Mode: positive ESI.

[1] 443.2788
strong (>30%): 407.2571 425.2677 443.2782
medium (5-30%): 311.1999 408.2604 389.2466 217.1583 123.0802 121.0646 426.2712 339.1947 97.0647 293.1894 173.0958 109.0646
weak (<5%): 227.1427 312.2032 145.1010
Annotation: Composition C27H39O5+; not identified further. (p = 1.00). Observed at 4.3 min.
Peaks:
- 97.0647: C6H9O+
- 109.0646: C7H9O+
- 121.0646: C8H9O+
- 123.0802: C8H11O+
- 173.0958: C12H13O+
- 217.1583: C15H21O+
- 227.1427: C16H19O+
- 293.1894: C21H25O+ (loss of C6H14O4)
- 311.1999: C21H27O2+ (loss of C6H12O3)
- 339.1947: C22H27O3+ (loss of C5H12O2)
- 389.2466: C27H33O2+ (loss of 3 H2O)
- 407.2571: C27H35O3+ (loss of 2 H2O)
- 425.2677: C27H37O4+ (loss of H2O)
- 443.2782: precursor

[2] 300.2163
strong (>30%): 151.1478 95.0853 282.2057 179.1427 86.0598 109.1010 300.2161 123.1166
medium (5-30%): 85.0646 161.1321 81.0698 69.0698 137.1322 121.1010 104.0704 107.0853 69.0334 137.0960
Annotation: Composition C16H30NO4+; not identified further. (p = 0.99). Observed at 4.3 min.
Peaks:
- 69.0334: C4H5O+
- 69.0698: C5H9+
- 81.0698: C6H9+
- 85.0646: C5H9O+
- 86.0598: C4H8NO+
- 95.0853: C7H11+
- 104.0704: C4H10NO2+ (loss of C12H20O2)
- 107.0853: C8H11+ (loss of C8H19NO4)
- 109.1010: C8H13+ (loss of C8H17NO4)
- 121.1010: C9H13+ (loss of C7H17NO4)
- 123.1166: C9H15+ (loss of C7H15NO4)
- 137.0960: C9H13O+ (loss of C7H17NO3)
- 137.1322: C10H17+ (loss of C6H13NO4)
- 151.1478: C11H19+ (loss of C5H11NO4)
- 161.1321: C12H17+ (loss of C4H13NO4)
- 179.1427: C12H19O+ (loss of C4H11NO3)
- 282.2057: C16H28NO3+ (loss of H2O)
- 300.2161: precursor

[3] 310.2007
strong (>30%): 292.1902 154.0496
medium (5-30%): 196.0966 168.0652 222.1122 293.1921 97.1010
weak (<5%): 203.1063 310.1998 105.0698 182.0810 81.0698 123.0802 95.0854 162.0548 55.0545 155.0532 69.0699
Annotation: Ion C17H28NO4+, likely [M+H]+ of C17H27NO4; structure open. (p = 0.98). Observed at 4.3 min.
Ranked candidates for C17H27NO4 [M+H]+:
- 0.49 COn1ccc(O)c(C2C(C)CC(C)CC(C)(O)C2C)c1=O
- 0.03 CCC1C(c2c(O)ccn(O)c2=O)C(C)CC(C)CC1(C)O (in silico)
- 0.48 other
Peaks:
- 97.1010: C7H13+
- 154.0496: C7H8NO3+ (loss of C10H20O)
- 168.0652: C8H10NO3+ (loss of C9H18O)
- 196.0966: C10H14NO3+ (loss of C7H14O)
- 222.1122: C12H16NO3+ (loss of C5H12O)
- 292.1902: C17H26NO3+ (loss of H2O)
- 310.1998: precursor

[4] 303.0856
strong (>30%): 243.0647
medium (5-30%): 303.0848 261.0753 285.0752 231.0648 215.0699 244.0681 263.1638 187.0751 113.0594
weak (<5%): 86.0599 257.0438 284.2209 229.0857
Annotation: Composition C16H15O6+; not identified further. (p = 1.00). Observed at 4.3 min.
Peaks:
- 113.0594: C6H9O2+ (loss of C10H6O4)
- 187.0751: C12H11O2+ (loss of C4H4O4)
- 215.0699: C13H11O3+ (loss of C3H4O3)
- 231.0648: C13H11O4+ (loss of C3H4O2)
- 243.0647: C14H11O4+ (loss of C2H4O2)
- 261.0753: C14H13O5+ (loss of C2H2O)
- 285.0752: C16H13O5+ (loss of H2O)
- 303.0848: precursor

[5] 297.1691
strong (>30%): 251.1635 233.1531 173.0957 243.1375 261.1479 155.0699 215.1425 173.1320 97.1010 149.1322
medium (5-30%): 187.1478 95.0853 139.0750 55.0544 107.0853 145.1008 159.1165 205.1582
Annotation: Composition C16H25O5+; not identified further. (p = 0.99). Observed at 4.3 min.
Peaks:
- 55.0544: C4H7+
- 95.0853: C7H11+
- 97.1010: C7H13+
- 107.0853: C8H11+ (loss of C8H14O5)
- 139.0750: C8H11O2+ (loss of C8H14O3)
- 145.1008: C11H13+ (loss of C5H12O5)
- 149.1322: C11H17+ (loss of C5H8O5)
- 155.0699: C8H11O3+ (loss of C8H14O2)
- 159.1165: C12H15+ (loss of C4H10O5)
- 173.1320: C13H17+ (loss of C3H8O5)
- 187.1478: C14H19+ (loss of C2H6O5)
- 205.1582: C14H21O+ (loss of C2H4O4)
- 215.1425: C15H19O+ (loss of CH6O4)
- 233.1531: C15H21O2+ (loss of CH2O2 + H2O)
- 243.1375: C16H19O2+ (loss of 3 H2O)
- 251.1635: C15H23O3+ (loss of CH2O2)
- 261.1479: C16H21O3+ (loss of 2 H2O)

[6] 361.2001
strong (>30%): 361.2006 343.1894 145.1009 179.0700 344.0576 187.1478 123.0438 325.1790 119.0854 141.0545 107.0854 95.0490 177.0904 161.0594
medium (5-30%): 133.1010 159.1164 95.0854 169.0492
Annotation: Composition C21H29O5+; not identified further. (p = 0.99). Observed at 4.3 min.
Peaks:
- 95.0490: C6H7O+
- 95.0854: C7H11+
- 107.0854: C8H11+
- 119.0854: C9H11+
- 123.0438: C7H7O2+
- 133.1010: C10H13+
- 141.0545: C7H9O3+
- 145.1009: C11H13+
- 159.1164: C12H15+
- 161.0594: C10H9O2+
- 169.0492: C8H9O4+ (loss of C13H20O)
- 177.0904: C11H13O2+ (loss of C10H16O3)
- 179.0700: C10H11O3+ (loss of C11H18O2)
- 187.1478: C14H19+ (loss of C7H10O5)
- 325.1790: C21H25O3+ (loss of 2 H2O)
- 343.1894: C21H27O4+ (loss of H2O)
- 361.2006: precursor

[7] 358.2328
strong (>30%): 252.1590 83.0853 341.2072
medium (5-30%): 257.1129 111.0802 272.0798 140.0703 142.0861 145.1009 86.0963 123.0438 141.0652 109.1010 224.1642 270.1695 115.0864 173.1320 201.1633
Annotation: Composition C17H32N3O5+; not identified further. (p = 0.93). Observed at 4.3 min.
Peaks:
- 83.0853: C6H11+
- 86.0963: C5H12N+
- 109.1010: C8H13+
- 111.0802: C7H11O+
- 115.0864: C5H11N2O+
- 123.0438: C7H7O2+
- 140.0703: C7H10NO2+
- 141.0652: C6H9N2O2+
- 142.0861: C7H12NO2+
- 145.1009: C11H13+
- 173.1320: C13H17+ (loss of C4H15N3O5)
- 201.1633: C15H21+ (loss of C2H11N3O5)
- 224.1642: C13H22NO2+ (loss of C4H10N2O3)
- 252.1590: C14H22NO3+ (loss of C3H10N2O2)
- 257.1129: C11H17N2O5+ (loss of C6H15N)
- 270.1695: C14H24NO4+ (loss of C3H8N2O)
- 341.2072: C17H29N2O5+ (loss of NH3)

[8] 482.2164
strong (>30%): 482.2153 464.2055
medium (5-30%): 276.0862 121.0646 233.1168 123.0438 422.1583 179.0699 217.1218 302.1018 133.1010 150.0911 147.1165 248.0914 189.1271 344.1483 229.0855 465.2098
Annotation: Ion formula probably C27H32NO7+. (p = 0.87). Observed at 4.3 min.
Peaks:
- 121.0646: C8H9O+
- 123.0438: C7H7O2+
- 133.1010: C10H13+
- 147.1165: C11H15+
- 150.0911: C9H12NO+
- 179.0699: C10H11O3+
- 189.1271: C13H17O+
- 217.1218: C14H17O2+
- 229.0855: C14H13O3+
- 233.1168: C14H17O3+
- 248.0914: C13H14NO4+
- 276.0862: C14H14NO5+
- 302.1018: C16H16NO5+ (loss of C11H16O2)
- 344.1483: C19H22NO5+ (loss of C8H10O2)
- 422.1583: C24H24NO6+ (loss of C3H8O)
- 464.2055: C27H30NO6+ (loss of H2O)
- 482.2153: precursor

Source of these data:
Acquired on: Q Exactive
Study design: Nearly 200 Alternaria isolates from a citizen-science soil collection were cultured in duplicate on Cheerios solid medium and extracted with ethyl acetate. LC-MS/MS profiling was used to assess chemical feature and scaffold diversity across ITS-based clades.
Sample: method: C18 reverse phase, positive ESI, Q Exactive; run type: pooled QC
Dataset: Chemical and Genetic Fungal Diversity
Accession: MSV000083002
